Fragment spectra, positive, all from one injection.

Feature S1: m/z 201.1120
- 95.086 (22) C7H11+
- 97.065 (20) C6H9O+
- 99.044 (100) C5H7O2+
- 123.081 (18) C8H11O+ (loss of C2H6O3)
- 127.075 (19) C7H11O2+ (loss of C3H6O2)
- 137.096 (24) C9H13O+ (loss of CH2O2 + H2O)
- 141.091 (20) C8H13O2+ (loss of C2H4O2)
- 155.107 (36) C9H15O2+ (loss of CH2O2)
- 165.091 (37) C10H13O2+ (loss of 2 H2O)
- 183.101 (74) C10H15O3+ (loss of H2O)
Interpretation: Ion formula C10H17O4+; adduct and structure open. It comes off at 1.6 min.

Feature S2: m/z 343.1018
- 81.034 (7) C5H5O+
- 110.072 (5)
- 140.047 (5)
- 155.070 (7) C8H11O3+
- 175.119 (11)
- 181.049 (100) C9H9O4+
- 182.053 (12)
- 221.165 (7)
- 312.192 (6)
- 325.092 (8) C15H17O8+ (loss of H2O)
Interpretation: Ion formula C15H19O9+; adduct and structure open. It comes off at 1.6 min.
Structure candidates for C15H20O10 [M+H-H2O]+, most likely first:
- COc1cc(C(=O)OCC2OC(O)C(O)C(O)C2O)cc(OC)c1O, p=30%
- Benzoic acid + 1O, 2MeO, O-Hex, COc1cc(C(=O)OC2OC(CO)C(O)C(O)C2O)cc(OC)c1O, p=17%
- COc1cc(C(=O)OC2C(O)OC(CO)C(O)C2O)cc(OC)c1O, p=4%
- something else, p=49%

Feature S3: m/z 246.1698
- 85.029 (20) C4H5O2+
- 86.097 (100) C5H12N+
- 87.100 (12)
- 124.087 (16)
- 125.060 (4)
- 165.091 (11) C10H13O2+ (loss of C2H11NO2)
- 167.107 (6) C10H15O2+ (loss of C2H9NO2)
- 183.102 (35) C10H15O3+ (loss of C2H9NO)
- 184.105 (5)
- 246.169 (16) precursor
Interpretation: Ion formula C12H24NO4+; adduct and structure open. It comes off at 1.6 min.

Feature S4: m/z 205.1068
- 76.076 (13)
- 81.070 (14) C6H9+
- 95.086 (26) C7H11+
- 123.081 (100) C8H11O+ (loss of CH6O4)
- 141.091 (15) C8H13O2+ (loss of CH2O2 + H2O)
- 149.098 (17)
- 151.075 (55) C9H11O2+ (loss of 3 H2O)
- 169.086 (35) C9H13O3+ (loss of 2 H2O)
- 187.096 (30) C9H15O4+ (loss of H2O)
- 188.070 (21)
Interpretation: C9H17O5+; most likely C9H16O5 as [M+H]+. No structure assigned. It comes off at 1.6 min.

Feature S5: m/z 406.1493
- 87.045 (7) C4H7O2+
- 104.071 (28) C4H10NO2+
- 123.044 (13) C7H7O2+
- 139.039 (10) C7H7O3+
- 147.044 (6) C9H7O2+
- 151.039 (54) C8H7O3+
- 165.054 (6) C9H9O3+
- 181.049 (7) C9H9O4+
- 303.086 (100) C16H15O6+
- 304.089 (22)
Interpretation: C20H24NO8+; most likely C20H23NO8 as [M+H]+. No structure assigned. Likely class: Flavonoids. It comes off at 1.6 min.
Structure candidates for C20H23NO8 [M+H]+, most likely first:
- O=C(O)CCCNCc1c(O)cc(O)c2c1OC(c1ccc(O)c(O)c1)C(O)C2 (in silico), p=20%
- something else, p=80%

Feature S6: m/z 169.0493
- 81.070 (10) C6H9+ (loss of C2O4)
- 95.086 (11)
- 109.029 (37) C6H5O2+ (loss of C2H4O2)
- 109.065 (49)
- 111.044 (29) C6H7O2+ (loss of C2H2O2)
- 123.081 (27)
- 126.031 (18) C6H6O3+•
- 141.055 (100) C7H9O3+ (loss of CO)
- 151.075 (21)
- 169.049 (62) precursor
Interpretation: Ion formula C8H9O4+; adduct and structure open. It comes off at 1.6 min.

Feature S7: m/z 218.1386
- 99.044 (27) C5H7O2+
- 123.080 (7) C8H11O+ (loss of C2H9NO3)
- 127.077 (6)
- 137.096 (7) C9H13O+ (loss of CH7NO3)
- 144.081 (10)
- 155.107 (14) C9H15O2+ (loss of CH5NO2)
- 165.091 (23) C10H13O2+ (loss of 2 H2O + NH3)
- 183.102 (100) C10H15O3+ (loss of H2O + NH3)
- 184.105 (13)
- 194.943 (8)
Interpretation: Ion formula C10H20NO4+; adduct and structure open. It comes off at 1.6 min.

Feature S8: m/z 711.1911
- 123.044 (43) C7H7O2+
- 127.039 (100) C6H7O3+
- 139.039 (89) C7H7O3+
- 163.039 (46) C9H7O3+
- 247.060 (45) C13H11O5+
- 271.060 (30) C15H11O5+
- 287.055 (36) C15H11O6+
- 289.071 (35) C15H13O6+
- 291.086 (45) C15H15O6+
- 409.092 (31) C22H17O8+
Interpretation: C35H35O16+; most likely C35H34O16 as [M+H]+. No structure assigned. Likely class: Flavonoids. It comes off at 1.7 min.
Structure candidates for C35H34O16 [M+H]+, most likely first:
- Oc1cc(O)c2c(c1)OC(c1ccc(O)c(O)c1)C(OC1OCC(O)C(O)C1O)C2c1c(O)cc(O)c2c1OC(c1ccc(O)c(O)c1)C(O)C2 (in silico), p=16%
- Oc1cc(O)c2c(c1)OC(c1ccc(O)c(O)c1)C(O)C2c1c(OC2OCC(O)C(O)C2O)cc(O)c2c1OC(c1ccc(O)c(O)c1)C(O)C2, p=6%
- something else, p=78%

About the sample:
Source: Homo sapiens
Instrument: Q Exactive
Preparation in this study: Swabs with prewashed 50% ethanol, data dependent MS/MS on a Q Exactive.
Extract: 50% ethanol swab
Material: skin or object surface swab
Project: MS Group 4 Person 4.1 through 4.4
MassIVE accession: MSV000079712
